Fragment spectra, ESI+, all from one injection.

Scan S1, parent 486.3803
strong (>30%): 486.3810 [precursor]
medium (5-30%): 57.0709 [C4H9+] 59.0614 71.0865 [C5H11+] 85.1021 [C6H13+] 88.1130 89.0605 121.0655 [C8H9O+] 133.0864 165.0915 [C10H13O2+] 315.1814 [C16H27O6+ loss of C11H25N] 441.3224 [C25H45O6+ loss of C2H7N] 442.3254
weak (<5%): 359.2085
Interpretation: Composition C27H52NO6+; not identified further. Retention 209 s.

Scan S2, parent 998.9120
strong (>30%): 81.0708 [C6H9+] 95.0864 [C7H11+] 599.5061 [C39H67O4+] 701.6458 [C46H85O4+]
medium (5-30%): 69.0707 [C5H9+] 79.0550 [C6H7+] 83.0863 [C6H11+] 88.1130 109.1017 [C8H13+] 121.1017 [C9H13+] 600.5065 702.6477 981.8828 982.8835 [C63H116NO6+ loss of CH4]
Interpretation: Composition C64H120NO6+; not identified further. Likely class: Glycerolipids. Retention 1052 s.

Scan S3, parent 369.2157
strong (>30%): 333.2402 [C19H34NaO3+ loss of HCl] 369.2186 [precursor]
medium (5-30%): 59.0612 83.0501 [C5H7O+] 91.9332 158.8489 176.1487 199.8669 279.2345 [C18H31O2+ loss of CH4ClNaO] 313.1216 334.2441
Interpretation: Ion C19H35ClNaO3+, likely [M+Na]+ of C19H35ClO3; structure open. Retention 268 s.

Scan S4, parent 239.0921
strong (>30%): 179.0708 [C10H11O3+ loss of C2H4O2] 193.0867 [C11H13O3+ loss of CH2O2] 197.0816 [C10H13O4+ loss of C2H2O] 198.1860 221.0815 [C12H13O4+ loss of H2O] 239.0920 [precursor]
medium (5-30%): 89.0606 [C4H9O2+ loss of C8H6O3] 98.0973 102.1285 123.0811 [C8H11O+ loss of C4H4O4] 156.1388 177.0915 [C11H13O2+ loss of CH2O3] 180.0757 195.1024 [C11H15O3+ loss of CO2]
Interpretation: Ion C12H15O5+, likely [M+H]+ of C12H14O5; structure open. Retention 112 s.

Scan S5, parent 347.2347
strong (>30%): 67.0552 [C5H7+] 81.0707 [C6H9+] 95.0863 [C7H11+] 109.1018 [C8H13+] 279.2323 [C18H31O2+ loss of CH5ClO]
medium (5-30%): 69.0709 [C5H9+] 83.0864 [C6H11+] 93.0704 [C7H9+] 107.0864 [C8H11+] 121.1016 [C9H13+] 123.1176 [C9H15+] 133.1018 [C10H13+] 135.1171 [C10H15+] 137.1327 [C10H17+]
Interpretation: Composition C19H36ClO3+; not identified further. This ion alone may not settle the call. Retention 265 s.

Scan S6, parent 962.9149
strong (>30%): 69.0708 [C5H9+] 71.0865 [C5H11+] 81.0708 [C6H9+] 83.0864 [C6H11+] 85.1021 [C6H13+] 95.0863 [C7H11+] 97.1020 [C7H13+] 109.1020 [C8H13+] 577.5215 [C37H69O4+] 605.5525 [C39H73O4+] 661.6170 [C43H81O4+] 663.6313 [C43H83O4+] 689.6464 [C45H85O4+]
medium (5-30%): 67.0552 [C5H7+]
Interpretation: Lipid: TG 58:1 (C61H116O6, [M+NH4]+). Retention 1075 s.

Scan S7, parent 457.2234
strong (>30%): 59.0614 101.0241 [C4H5O3+] 121.0655 [C8H9O+] 135.0810 [C9H11O+] 161.0965 [C11H13O+] 185.0969 [C13H13O+] 211.1125 [C15H15O+] 251.1437 [C18H19O+] 253.1594 [C18H21O+] 321.1861 [C22H25O2+ loss of C4H8O5] 339.1967 [C22H27O3+ loss of C4H6O4] 457.2239 [precursor]
medium (5-30%): 88.1130 237.1279 [C17H17O+]
Interpretation: Composition C26H33O7+; not identified further. Retention 107 s.

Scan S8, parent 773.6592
strong (>30%): 184.0741
medium (5-30%): 59.0614 [C2H7N2+] 86.0973 [C5H12N+] 125.0005 [C2H6O4P+]
weak (<5%): 60.0818 185.0778
Interpretation: Ion C44H90N2O6P+, likely [M+H]+ of C44H89N2O6P; structure open. Retention 822 s.

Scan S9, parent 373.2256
strong (>30%): 59.0613 [C2H7N2+]
medium (5-30%): 88.1129 [C5H14N+] 355.2851
weak (<5%): 69.0708 71.0864 81.0707 83.0863 [C6H11+] 85.0293 95.0863 97.1020 99.0812 109.1018 299.2589
Interpretation: Composition C18H34N2O4P+; not identified further. This ion alone may not settle the call. Retention 177 s.

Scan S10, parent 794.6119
strong (>30%): 184.0740
medium (5-30%): 86.0973 [C5H12N+] 125.0004 [C2H6O4P+] 652.5403 794.6089 [precursor]
weak (<5%): 60.0818 185.0775 653.5465
Interpretation: Lipid PC O-38:5 (C46H84NO7P, [M+H]+); chains and positions are not fixed. Retention 776 s.

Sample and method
Sample origin: Homo sapiens
Instrument: Q-Exactive
Preparation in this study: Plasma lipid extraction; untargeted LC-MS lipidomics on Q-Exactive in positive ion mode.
Study design: Untargeted plasma lipidomics of participants with early-stage lung cancer and normal controls, to find lipid biomarkers for early detection. Runs are positive-mode LC-MS of plasma from an exploratory cohort.
Run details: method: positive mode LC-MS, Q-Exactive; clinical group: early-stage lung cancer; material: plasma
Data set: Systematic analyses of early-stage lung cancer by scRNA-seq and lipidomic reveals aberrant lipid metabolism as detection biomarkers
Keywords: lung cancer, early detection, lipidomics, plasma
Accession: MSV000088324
